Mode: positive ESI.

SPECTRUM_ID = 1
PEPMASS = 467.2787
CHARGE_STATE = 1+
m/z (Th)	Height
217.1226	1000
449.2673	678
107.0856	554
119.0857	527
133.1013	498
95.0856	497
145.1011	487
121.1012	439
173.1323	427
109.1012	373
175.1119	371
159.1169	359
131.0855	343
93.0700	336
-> The ion is C29H39O5+. Elutes at 222 s.
Assigned peaks: 93.0700 C7H9+; 95.0856 C7H11+; 107.0856 C8H11+; 109.1012 C8H13+; 119.0857 C9H11+; 175.1119 C12H15O+; 217.1226 C14H17O2+; 449.2673 C29H37O4+ (loss of H2O)

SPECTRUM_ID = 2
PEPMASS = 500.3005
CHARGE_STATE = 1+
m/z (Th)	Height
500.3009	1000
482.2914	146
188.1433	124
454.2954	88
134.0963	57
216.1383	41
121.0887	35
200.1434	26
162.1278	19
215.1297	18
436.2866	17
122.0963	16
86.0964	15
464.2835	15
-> The ion is C29H42NO6+. Elutes at 187 s.
Assigned peaks: 86.0964 C5H12N+; 122.0963 C8H12N+; 134.0963 C9H12N+; 162.1278 C11H16N+; 188.1433 C13H18N+; 200.1434 C14H18N+; 215.1297 C14H17NO+•; 216.1383 C14H18NO+; 454.2954 C28H40NO4+ (loss of CH2O2); 482.2914 C29H40NO5+ (loss of H2O); 500.3009 C29H42NO6+ precursor

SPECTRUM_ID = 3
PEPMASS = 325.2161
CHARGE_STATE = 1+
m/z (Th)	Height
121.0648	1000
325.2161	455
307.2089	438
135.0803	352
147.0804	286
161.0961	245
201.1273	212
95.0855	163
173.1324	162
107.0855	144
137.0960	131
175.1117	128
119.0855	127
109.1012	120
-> The ion is C22H29O2+. Elutes at 221 s.
Ranked candidates for C22H28O2 [M+H]+: CC12C=CC(=O)C=C1CCC1C2CCC2(C)C1CCC21CCC1=O: 0.07; C#CC1(O)CCC2C3CCc4cc(OC)ccc4C3C(C)CC21C: 0.03; C=C1CC2C(C)(CCC3(C)C(=O)CCC23C)C2(C)C=CC(=O)C=C12: 0.03; something else: 0.87
Assigned peaks: 95.0855 C7H11+; 107.0855 C8H11+; 109.1012 C8H13+; 119.0855 C9H11+; 121.0648 C8H9O+; 137.0960 C9H13O+; 147.0804 C10H11O+; 161.0961 C11H13O+; 175.1117 C12H15O+; 201.1273 C14H17O+; 325.2161 C22H29O2+ precursor

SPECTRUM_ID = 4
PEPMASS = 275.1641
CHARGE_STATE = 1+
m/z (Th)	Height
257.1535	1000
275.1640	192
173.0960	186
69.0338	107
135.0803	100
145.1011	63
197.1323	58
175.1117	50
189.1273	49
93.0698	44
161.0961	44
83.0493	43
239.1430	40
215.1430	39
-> C17H23O3+; most likely C17H22O3 as [M+H]+. No structure assigned. Elutes at 192 s.
Assigned peaks: 69.0338 C4H5O+; 83.0493 C5H7O+; 93.0698 C7H9+; 161.0961 C11H13O+; 173.0960 C12H13O+; 175.1117 C12H15O+; 189.1273 C13H17O+ (loss of C4H6O2); 197.1323 C15H17+ (loss of C2H6O3); 239.1430 C17H19O+ (loss of 2 H2O); 257.1535 C17H21O2+ (loss of H2O); 275.1640 C17H23O3+ precursor

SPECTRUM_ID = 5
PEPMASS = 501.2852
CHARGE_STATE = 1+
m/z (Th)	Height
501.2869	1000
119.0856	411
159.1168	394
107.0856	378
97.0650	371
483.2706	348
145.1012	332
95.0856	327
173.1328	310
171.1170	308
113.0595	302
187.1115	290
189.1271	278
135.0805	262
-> Precursor ion composition C29H41O7+; no structure assigned. Elutes at 203 s.
Assigned peaks: 95.0856 C7H11+; 97.0650 C6H9O+; 107.0856 C8H11+; 113.0595 C6H9O2+; 119.0856 C9H11+; 171.1170 C13H15+; 187.1115 C13H15O+; 189.1271 C13H17O+; 501.2869 C29H41O7+ precursor

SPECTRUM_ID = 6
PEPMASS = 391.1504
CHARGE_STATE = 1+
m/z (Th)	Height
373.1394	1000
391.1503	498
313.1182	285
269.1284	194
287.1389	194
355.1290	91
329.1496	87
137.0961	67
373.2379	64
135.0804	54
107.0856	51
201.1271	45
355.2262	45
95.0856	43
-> C19H23N2O7+; most likely C19H22N2O7 as [M+H]+. No structure assigned. Elutes at 211 s.
Ranked candidates for C19H22N2O7 [M+H]+: Cc1c(C=O)[nH]c(Cc2[nH]c(C(=O)O)c(C)c2CCC(=O)O)c1CCC(=O)O: 0.28; something else: 0.72
Assigned peaks: 95.0856 C7H11+; 107.0856 C8H11+; 137.0961 C9H13O+; 201.1271 C14H17O+; 269.1284 C16H17N2O2+; 287.1389 C16H19N2O3+; 313.1182 C17H17N2O4+ (loss of C2H6O3); 329.1496 C18H21N2O4+ (loss of CH2O3); 355.1290 C19H19N2O5+ (loss of 2 H2O); 373.1394 C19H21N2O6+ (loss of H2O); 391.1503 C19H23N2O7+ precursor

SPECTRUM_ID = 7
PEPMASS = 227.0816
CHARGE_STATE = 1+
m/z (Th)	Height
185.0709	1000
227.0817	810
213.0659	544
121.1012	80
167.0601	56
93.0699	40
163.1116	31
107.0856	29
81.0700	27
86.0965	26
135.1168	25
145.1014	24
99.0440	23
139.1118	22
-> C13H11N2O2+; most likely C13H10N2O2 as [M+H]+. No structure assigned. Elutes at 200 s.
Ranked candidates for C13H10N2O2 [M+H]+: methyl 9H-pyrido[3,4-b]indole-3-carboxylate, COC(=O)c1cc2c(cn1)[nH]c1ccccc12: 0.42; COC(=O)c1nccc2c1[nH]c1ccccc12: 0.16; methyl 1H-benzo[f]benzimidazole-2-carboxylate, COC(=O)c1nc2cc3ccccc3cc2[nH]1: 0.04; something else: 0.38
Assigned peaks: 167.0601 C11H7N2+ (loss of C2H4O2); 185.0709 C11H9N2O+ (loss of C2H2O); 213.0659 C12H9N2O2+ (loss of CH2); 227.0817 C13H11N2O2+ precursor

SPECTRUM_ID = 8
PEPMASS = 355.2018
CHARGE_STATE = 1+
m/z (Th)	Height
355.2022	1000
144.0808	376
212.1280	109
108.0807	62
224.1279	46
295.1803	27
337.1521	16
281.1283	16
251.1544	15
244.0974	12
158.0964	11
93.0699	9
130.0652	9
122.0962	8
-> [M+H]+ of C21H26N2O3. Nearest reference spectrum Yohimbine, c1cccc2c3c([nH]c12)C1CC2C(CCC(O)C2C(=O)OC)CN1CC3; the fit is partial, so an isomer is as likely. Belongs to Alkaloids and derivatives > Yohimbine alkaloids. Elutes at 188 s.
Assigned peaks: 130.0652 C9H8N+; 144.0808 C10H10N+; 158.0964 C11H12N+; 212.1280 C11H18NO3+; 224.1279 C12H18NO3+; 355.2022 C21H27N2O3+ precursor

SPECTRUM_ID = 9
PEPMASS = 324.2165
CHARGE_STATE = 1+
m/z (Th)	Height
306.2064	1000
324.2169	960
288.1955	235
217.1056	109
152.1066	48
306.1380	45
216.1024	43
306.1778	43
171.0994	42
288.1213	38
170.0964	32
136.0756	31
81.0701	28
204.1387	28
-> C18H30NO4+; most likely C18H29NO4 as [M+H]+. No structure assigned. Elutes at 199 s.
Assigned peaks: 152.1066 C9H14NO+; 288.1955 C18H26NO2+ (loss of 2 H2O); 306.2064 C18H28NO3+ (loss of H2O); 324.2169 C18H30NO4+ precursor

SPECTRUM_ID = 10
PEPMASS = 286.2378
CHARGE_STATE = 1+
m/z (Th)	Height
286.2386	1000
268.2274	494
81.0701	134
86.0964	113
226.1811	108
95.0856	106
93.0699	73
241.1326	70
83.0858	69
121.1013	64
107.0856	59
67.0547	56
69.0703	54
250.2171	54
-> The ion is C16H32NO3+. Elutes at 226 s.
Assigned peaks: 67.0547 C5H7+; 69.0703 C5H9+; 81.0701 C6H9+; 83.0858 C6H11+; 86.0964 C5H12N+; 93.0699 C7H9+; 95.0856 C7H11+; 107.0856 C8H11+; 226.1811 C13H24NO2+ (loss of C3H8O); 250.2171 C16H28NO+ (loss of 2 H2O); 268.2274 C16H30NO2+ (loss of H2O); 286.2386 C16H32NO3+ precursor

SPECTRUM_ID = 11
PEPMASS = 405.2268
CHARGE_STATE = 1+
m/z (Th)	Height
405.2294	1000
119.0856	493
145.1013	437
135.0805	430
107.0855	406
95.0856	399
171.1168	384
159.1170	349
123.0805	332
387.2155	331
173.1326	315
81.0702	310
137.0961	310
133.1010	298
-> The ion is C23H33O6+. Elutes at 214 s.
Assigned peaks: 81.0702 C6H9+; 95.0856 C7H11+; 107.0855 C8H11+; 119.0856 C9H11+; 137.0961 C9H13O+; 171.1168 C13H15+; 387.2155 C23H31O5+ (loss of H2O); 405.2294 C23H33O6+ precursor

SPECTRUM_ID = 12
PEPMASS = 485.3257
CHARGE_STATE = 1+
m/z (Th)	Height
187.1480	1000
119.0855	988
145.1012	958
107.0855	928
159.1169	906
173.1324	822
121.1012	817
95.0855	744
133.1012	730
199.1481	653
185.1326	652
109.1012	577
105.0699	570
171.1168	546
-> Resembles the [M+H-H2O]+ spectrum of Alisol F 24-acetate (CC(=O)OC(C1CC(C)C2=C3CC(O)C4C5(C)CCC(=O)C(C)(C)C5CCC4(C)C3(C)CC2O1)C(C)(C)O, m/z 513.3575); the precursor differs by -C2H4. 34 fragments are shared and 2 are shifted. That gives C30H45O5+. The formula is firmer than the structure. Elutes at 204 s.
Assigned peaks: 95.0855 C7H11+; 105.0699 C8H9+; 107.0855 C8H11+; 109.1012 C8H13+; 119.0855 C9H11+; 171.1168 C13H15+; 185.1326 C14H17+; 187.1480 C14H19+; 199.1481 C15H19+

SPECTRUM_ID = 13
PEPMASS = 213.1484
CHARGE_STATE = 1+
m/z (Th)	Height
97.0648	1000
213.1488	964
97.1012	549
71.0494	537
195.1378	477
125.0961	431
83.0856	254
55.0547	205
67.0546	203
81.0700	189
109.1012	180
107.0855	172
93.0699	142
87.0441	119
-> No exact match. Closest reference: 12-Hydroxy lauric acid, O=C(O)CCCCCCCCCCCO ([M+H-H2O]+ 199.1693), shifted by +13.9793 (+O -H2). 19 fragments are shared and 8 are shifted. That gives C12H21O3+. The formula is firmer than the structure. Elutes at 206 s.
Assigned peaks: 55.0547 C4H7+; 67.0546 C5H7+; 71.0494 C4H7O+; 81.0700 C6H9+; 83.0856 C6H11+; 87.0441 C4H7O2+; 93.0699 C7H9+; 97.0648 C6H9O+; 97.1012 C7H13+; 107.0855 C8H11+; 109.1012 C8H13+; 125.0961 C8H13O+ (loss of C4H8O2); 195.1378 C12H19O2+ (loss of H2O); 213.1488 C12H21O3+ precursor

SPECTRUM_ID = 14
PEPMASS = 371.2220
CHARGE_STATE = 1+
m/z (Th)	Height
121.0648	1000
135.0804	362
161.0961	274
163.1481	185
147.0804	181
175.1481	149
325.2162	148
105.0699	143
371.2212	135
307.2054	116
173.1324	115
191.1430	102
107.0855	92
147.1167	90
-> The ion is C23H31O4+. Likely class: Steroids and steroid derivatives. Elutes at 221 s.
Assigned peaks: 105.0699 C8H9+; 107.0855 C8H11+; 121.0648 C8H9O+; 147.0804 C10H11O+; 161.0961 C11H13O+; 163.1481 C12H19+; 175.1481 C13H19+; 191.1430 C13H19O+; 307.2054 C22H27O+ (loss of CH2O2 + H2O); 325.2162 C22H29O2+ (loss of CH2O2); 371.2212 C23H31O4+ precursor

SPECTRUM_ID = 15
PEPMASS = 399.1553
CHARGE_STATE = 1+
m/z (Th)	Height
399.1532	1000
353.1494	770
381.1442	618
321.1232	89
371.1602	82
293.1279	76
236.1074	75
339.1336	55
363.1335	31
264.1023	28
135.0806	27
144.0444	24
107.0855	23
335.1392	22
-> C21H23N2O6+; most likely C21H22N2O6 as [M+H]+. No structure assigned. Elutes at 204 s.
Assigned peaks: 236.1074 C16H14NO+; 293.1279 C18H17N2O2+; 321.1232 C19H17N2O3+ (loss of C2H6O3); 339.1336 C19H19N2O4+ (loss of C2H4O2); 353.1494 C20H21N2O4+ (loss of CH2O2); 371.1602 C20H23N2O5+ (loss of CO); 381.1442 C21H21N2O5+ (loss of H2O); 399.1532 C21H23N2O6+ precursor

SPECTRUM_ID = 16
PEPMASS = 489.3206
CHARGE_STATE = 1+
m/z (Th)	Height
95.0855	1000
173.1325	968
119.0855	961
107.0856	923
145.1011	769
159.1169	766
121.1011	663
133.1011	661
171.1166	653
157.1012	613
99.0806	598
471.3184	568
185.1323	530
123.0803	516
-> The ion is C29H45O6+. Another ion of the same compound would help confirm this. Elutes at 200 s.
Assigned peaks: 95.0855 C7H11+; 99.0806 C6H11O+; 107.0856 C8H11+; 119.0855 C9H11+; 171.1166 C13H15+; 185.1323 C14H17+

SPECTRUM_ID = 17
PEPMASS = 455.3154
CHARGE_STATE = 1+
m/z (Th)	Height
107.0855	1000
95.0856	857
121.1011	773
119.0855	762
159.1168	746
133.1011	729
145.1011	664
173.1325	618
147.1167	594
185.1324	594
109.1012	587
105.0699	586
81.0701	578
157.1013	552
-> The ion is C29H43O4+. Elutes at 221 s.
Assigned peaks: 81.0701 C6H9+; 95.0856 C7H11+; 105.0699 C8H9+; 107.0855 C8H11+; 109.1012 C8H13+; 119.0855 C9H11+; 185.1324 C14H17+

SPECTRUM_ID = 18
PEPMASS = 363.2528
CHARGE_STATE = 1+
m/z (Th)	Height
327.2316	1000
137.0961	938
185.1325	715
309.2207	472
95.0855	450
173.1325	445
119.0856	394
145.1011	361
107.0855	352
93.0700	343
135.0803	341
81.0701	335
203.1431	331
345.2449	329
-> Level 3: related to the [M+H]+ ion of Oxandrolone, CC12COC(=O)CC1CCC1C2CCC2(C)C1CCC2(C)O, with +C3H4O (+56.0262 Da). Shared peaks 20, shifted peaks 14. So [M+H]+ of C22H34O4. Treat the relationship as a lead only. Elutes at 222 s.
Assigned peaks: 81.0701 C6H9+; 93.0700 C7H9+; 95.0855 C7H11+; 107.0855 C8H11+; 119.0856 C9H11+; 137.0961 C9H13O+; 185.1325 C14H17+; 203.1431 C14H19O+; 309.2207 C22H29O+ (loss of 3 H2O); 327.2316 C22H31O2+ (loss of 2 H2O)

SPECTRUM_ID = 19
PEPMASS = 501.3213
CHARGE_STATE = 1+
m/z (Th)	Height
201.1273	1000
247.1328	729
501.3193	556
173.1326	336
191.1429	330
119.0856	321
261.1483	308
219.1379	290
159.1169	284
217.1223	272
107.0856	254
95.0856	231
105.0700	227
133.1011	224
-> C30H45O6+; most likely C30H44O6 as [M+H]+. No structure assigned. Elutes at 225 s.
Ranked candidates for C30H44O6 [M+H]+: CC1CC(=O)C2(C)CCC3(C)C(=C(O)C(=O)C4C5(C)CCC(O)C(C)(C(=O)O)C5CCC43C)C2C1C: 0.06; C=C1CCC2(C(=O)O)CCC3(C)C(=CC(=O)C4C5(C)CC(O)C(O)C(C)(CO)C5CCC43C)C2C1C: 0.05; something else: 0.89
Assigned peaks: 95.0856 C7H11+; 105.0700 C8H9+; 107.0856 C8H11+; 119.0856 C9H11+; 191.1429 C13H19O+; 201.1273 C14H17O+; 217.1223 C14H17O2+; 219.1379 C14H19O2+; 247.1328 C15H19O3+; 261.1483 C16H21O3+; 501.3193 C30H45O6+ precursor

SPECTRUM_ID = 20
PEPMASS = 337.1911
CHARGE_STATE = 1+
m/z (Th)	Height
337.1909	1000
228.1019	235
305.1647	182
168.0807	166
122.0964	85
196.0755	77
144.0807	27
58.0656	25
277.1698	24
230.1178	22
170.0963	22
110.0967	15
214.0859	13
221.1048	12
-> The ion is C21H25N2O2+. Likely class: Plumeran-type alkaloids. Elutes at 220 s.
Assigned peaks: 58.0656 C3H8N+; 110.0967 C7H12N+; 122.0964 C8H12N+; 144.0807 C10H10N+; 168.0807 C12H10N+; 170.0963 C12H12N+; 196.0755 C13H10NO+; 214.0859 C13H12NO2+; 228.1019 C14H14NO2+; 230.1178 C14H16NO2+; 277.1698 C19H21N2+ (loss of C2H4O2); 305.1647 C20H21N2O+ (loss of CH4O); 337.1909 C21H25N2O2+ precursor

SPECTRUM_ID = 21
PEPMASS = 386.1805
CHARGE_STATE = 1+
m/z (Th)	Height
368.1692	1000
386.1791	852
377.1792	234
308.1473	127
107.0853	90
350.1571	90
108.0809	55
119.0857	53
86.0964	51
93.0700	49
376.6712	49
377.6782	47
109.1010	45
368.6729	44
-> Best ion formula, uncertain: C18H28NO8+. Elutes at 193 s.
Assigned peaks: 86.0964 C5H12N+; 93.0700 C7H9+; 107.0853 C8H11+; 108.0809 C7H10N+; 109.1010 C8H13+; 119.0857 C9H11+; 368.1692 C18H26NO7+ (loss of H2O); 386.1791 C18H28NO8+ precursor

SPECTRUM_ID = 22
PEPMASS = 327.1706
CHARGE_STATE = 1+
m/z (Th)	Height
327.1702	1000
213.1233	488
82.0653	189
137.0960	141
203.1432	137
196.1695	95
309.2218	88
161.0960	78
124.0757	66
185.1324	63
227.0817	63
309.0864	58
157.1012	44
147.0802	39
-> Best ion formula, uncertain: C19H23N2O3+. Elutes at 196 s.
Assigned peaks: 82.0653 C5H8N+; 124.0757 C7H10NO+; 137.0960 C9H13O+; 147.0802 C10H11O+; 161.0960 C11H13O+; 185.1324 C14H17+; 203.1432 C14H19O+; 213.1233 C10H17N2O3+; 227.0817 C13H11N2O2+; 327.1702 C19H23N2O3+ precursor

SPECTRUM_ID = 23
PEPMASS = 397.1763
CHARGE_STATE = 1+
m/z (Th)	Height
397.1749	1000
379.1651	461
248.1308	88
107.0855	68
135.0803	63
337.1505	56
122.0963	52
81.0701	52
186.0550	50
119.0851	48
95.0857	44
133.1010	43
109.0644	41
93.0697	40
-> Best ion formula, uncertain: C22H25N2O5+. Elutes at 205 s.
Assigned peaks: 81.0701 C6H9+; 93.0697 C7H9+; 95.0857 C7H11+; 107.0855 C8H11+; 109.0644 C7H9O+; 119.0851 C9H11+; 122.0963 C8H12N+; 186.0550 C11H8NO2+; 248.1308 C17H16N2+•; 379.1651 C22H23N2O4+ (loss of H2O); 397.1749 C22H25N2O5+ precursor

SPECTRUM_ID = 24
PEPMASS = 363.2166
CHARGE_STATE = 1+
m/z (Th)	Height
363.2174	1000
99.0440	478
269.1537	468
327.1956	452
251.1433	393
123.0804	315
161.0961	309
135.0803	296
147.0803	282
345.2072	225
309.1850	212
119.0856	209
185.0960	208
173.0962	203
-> C21H31O5+; most likely C21H30O5 as [M+H]+. No structure assigned. Elutes at 192 s.
Ranked candidates for C21H30O5 [M+H]+: CC12CCC(=O)C=C1CCC1C2C(=O)CC2(C)C1CCC2(O)C(O)CO: 0.21; CC(=O)C1(O)CCC2C3CC(O)C4=CC(=O)CCC4(C)C3C(O)CC21C: 0.08; CC12CCC(=O)C=C1CCC1(O)C2CCC2(C)C1CCC2(O)C(=O)CO: 0.06; CC12CCC(=O)C=C1CCC1C3CCC(O)(C(=O)CO)C3(C)CCC12O: 0.05; Poststerone, CC(=O)C1CCC2(O)C3=CC(=O)C4CC(O)C(O)CC4(C)C3CCC12C: 0.04; something else: 0.56
Assigned peaks: 99.0440 C5H7O2+; 119.0856 C9H11+; 147.0803 C10H11O+; 161.0961 C11H13O+; 173.0962 C12H13O+; 185.0960 C13H13O+; 251.1433 C18H19O+; 269.1537 C18H21O2+ (loss of C3H10O3); 309.1850 C21H25O2+ (loss of 3 H2O); 327.1956 C21H27O3+ (loss of 2 H2O); 345.2072 C21H29O4+ (loss of H2O); 363.2174 C21H31O5+ precursor

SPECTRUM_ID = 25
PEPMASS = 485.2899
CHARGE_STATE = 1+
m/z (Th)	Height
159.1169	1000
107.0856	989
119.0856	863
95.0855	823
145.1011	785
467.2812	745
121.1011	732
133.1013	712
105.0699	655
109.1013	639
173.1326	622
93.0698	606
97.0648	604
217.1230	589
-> The ion is C29H41O6+. Elutes at 201 s.
Assigned peaks: 93.0698 C7H9+; 95.0855 C7H11+; 97.0648 C6H9O+; 105.0699 C8H9+; 107.0856 C8H11+; 109.1013 C8H13+; 119.0856 C9H11+; 217.1230 C14H17O2+

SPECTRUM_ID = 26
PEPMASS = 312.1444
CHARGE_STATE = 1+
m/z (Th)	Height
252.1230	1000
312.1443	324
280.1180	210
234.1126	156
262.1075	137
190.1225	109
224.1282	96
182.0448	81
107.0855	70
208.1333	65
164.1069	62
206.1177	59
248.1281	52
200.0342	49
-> C15H22NO6+; most likely C15H21NO6 as [M+H]+. No structure assigned. Elutes at 202 s.
Ranked candidates for C15H21NO6 [M+H]+: Domoic acid, CC(=CC=CC(C)C(=O)O)C1CNC(C(=O)O)C1CC(=O)O: 0.17; COC(=O)CCC(O)=C1C(=O)CC(C)(C)CC1=NCC(=O)O: 0.10; something else: 0.73
Assigned peaks: 107.0855 C8H11+; 164.1069 C10H14NO+; 182.0448 C8H8NO4+; 190.1225 C12H16NO+; 206.1177 C12H16NO2+; 208.1333 C12H18NO2+; 224.1282 C12H18NO3+ (loss of C3H4O3); 234.1126 C13H16NO3+ (loss of C2H6O3); 248.1281 C14H18NO3+ (loss of CH2O2 + H2O); 252.1230 C13H18NO4+ (loss of C2H4O2); 262.1075 C14H16NO4+ (loss of CH6O2); 280.1180 C14H18NO5+ (loss of CH4O); 312.1443 C15H22NO6+ precursor

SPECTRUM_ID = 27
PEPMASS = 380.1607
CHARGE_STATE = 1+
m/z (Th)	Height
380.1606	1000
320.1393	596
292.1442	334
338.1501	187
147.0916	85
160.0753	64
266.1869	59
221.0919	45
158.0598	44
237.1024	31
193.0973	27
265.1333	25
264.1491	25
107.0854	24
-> C21H22N3O4+; most likely C21H21N3O4 as [M+H]+. No structure assigned. Elutes at 211 s.
Assigned peaks: 107.0854 C8H11+; 147.0916 C9H11N2+; 158.0598 C10H8NO+; 160.0753 C10H10NO+; 193.0973 C10H13N2O2+; 221.0919 C11H13N2O3+; 237.1024 C15H13N2O+; 264.1491 C17H18N3+; 265.1333 C17H17N2O+; 292.1442 C18H18N3O+ (loss of C3H4O3); 320.1393 C19H18N3O2+ (loss of C2H4O2); 338.1501 C19H20N3O3+ (loss of C2H2O); 380.1606 C21H22N3O4+ precursor

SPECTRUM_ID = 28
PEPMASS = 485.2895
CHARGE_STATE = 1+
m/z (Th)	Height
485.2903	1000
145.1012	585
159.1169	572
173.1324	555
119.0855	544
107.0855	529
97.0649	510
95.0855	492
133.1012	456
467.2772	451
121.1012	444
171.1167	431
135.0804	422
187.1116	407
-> The ion is C29H41O6+. Elutes at 225 s.
Assigned peaks: 95.0855 C7H11+; 97.0649 C6H9O+; 107.0855 C8H11+; 119.0855 C9H11+; 171.1167 C13H15+; 187.1116 C13H15O+; 485.2903 C29H41O6+ precursor

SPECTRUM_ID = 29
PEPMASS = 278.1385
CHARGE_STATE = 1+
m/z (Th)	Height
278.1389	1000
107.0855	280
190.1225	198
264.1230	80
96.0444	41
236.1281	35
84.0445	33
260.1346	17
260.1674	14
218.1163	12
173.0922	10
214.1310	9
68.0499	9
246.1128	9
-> The ion is C15H20NO4+. Elutes at 206 s.
Assigned peaks: 84.0445 C4H6NO+; 96.0444 C5H6NO+; 107.0855 C8H11+; 190.1225 C12H16NO+ (loss of C3H4O3); 236.1281 C13H18NO3+ (loss of C2H2O); 264.1230 C14H18NO4+ (loss of CH2); 278.1389 C15H20NO4+ precursor

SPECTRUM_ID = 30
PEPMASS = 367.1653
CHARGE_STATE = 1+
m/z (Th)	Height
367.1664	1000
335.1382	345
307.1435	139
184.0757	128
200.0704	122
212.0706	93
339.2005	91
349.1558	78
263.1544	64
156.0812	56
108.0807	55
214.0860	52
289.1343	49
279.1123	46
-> Ion C21H23N2O4+; neutral C21H22N2O4, RDBE 12; structure open. Elutes at 190 s.
Assigned peaks: 108.0807 C7H10N+; 156.0812 C11H10N+; 184.0757 C12H10NO+; 200.0704 C12H10NO2+; 212.0706 C13H10NO2+; 214.0860 C13H12NO2+; 263.1544 C18H19N2+; 279.1123 C17H15N2O2+ (loss of C4H8O2); 289.1343 C19H17N2O+ (loss of C2H6O3); 307.1435 C19H19N2O2+ (loss of C2H4O2); 335.1382 C20H19N2O3+ (loss of CH4O); 349.1558 C21H21N2O3+ (loss of H2O); 367.1664 C21H23N2O4+ precursor

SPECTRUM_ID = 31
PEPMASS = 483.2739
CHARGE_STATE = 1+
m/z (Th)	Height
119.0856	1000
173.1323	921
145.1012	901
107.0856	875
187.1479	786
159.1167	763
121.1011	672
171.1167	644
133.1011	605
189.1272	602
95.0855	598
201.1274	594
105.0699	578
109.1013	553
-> Best ion formula, uncertain: C29H39O6+. Elutes at 218 s.
Assigned peaks: 95.0855 C7H11+; 105.0699 C8H9+; 107.0856 C8H11+; 109.1013 C8H13+; 119.0856 C9H11+; 171.1167 C13H15+; 187.1479 C14H19+; 189.1272 C13H17O+; 201.1274 C14H17O+

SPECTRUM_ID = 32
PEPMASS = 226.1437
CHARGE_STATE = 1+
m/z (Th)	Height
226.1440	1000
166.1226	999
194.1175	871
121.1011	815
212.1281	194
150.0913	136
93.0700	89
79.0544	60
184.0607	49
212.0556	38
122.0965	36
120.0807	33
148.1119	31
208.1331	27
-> C12H20NO3+; most likely C12H19NO3 as [M+H]+. No structure assigned. Elutes at 224 s.
Assigned peaks: 79.0544 C6H7+; 93.0700 C7H9+; 150.0913 C9H12NO+ (loss of C3H8O2); 166.1226 C10H16NO+ (loss of C2H4O2); 194.1175 C11H16NO2+ (loss of CH4O); 212.1281 C11H18NO3+ (loss of CH2); 226.1440 C12H20NO3+ precursor

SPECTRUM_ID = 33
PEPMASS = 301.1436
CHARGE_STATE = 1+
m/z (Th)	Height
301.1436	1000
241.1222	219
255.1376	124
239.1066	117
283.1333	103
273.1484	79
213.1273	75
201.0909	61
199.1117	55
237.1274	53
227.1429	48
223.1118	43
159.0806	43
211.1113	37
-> The ion is C18H21O4+. Elutes at 216 s.
Assigned peaks: 159.0806 C11H11O+; 199.1117 C14H15O+; 201.0909 C13H13O2+; 211.1113 C15H15O+ (loss of C3H6O3); 213.1273 C15H17O+ (loss of C3H4O3); 223.1118 C16H15O+ (loss of C2H6O3); 227.1429 C16H19O+ (loss of C2H2O3); 237.1274 C17H17O+ (loss of CH2O2 + H2O); 239.1066 C16H15O2+ (loss of C2H6O2); 241.1222 C16H17O2+ (loss of C2H4O2); 255.1376 C17H19O2+ (loss of CH2O2); 273.1484 C17H21O3+ (loss of CO); 283.1333 C18H19O3+ (loss of H2O); 301.1436 C18H21O4+ precursor

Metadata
Source given for the study: environmental samples
Instrument: Q Exactive
Method: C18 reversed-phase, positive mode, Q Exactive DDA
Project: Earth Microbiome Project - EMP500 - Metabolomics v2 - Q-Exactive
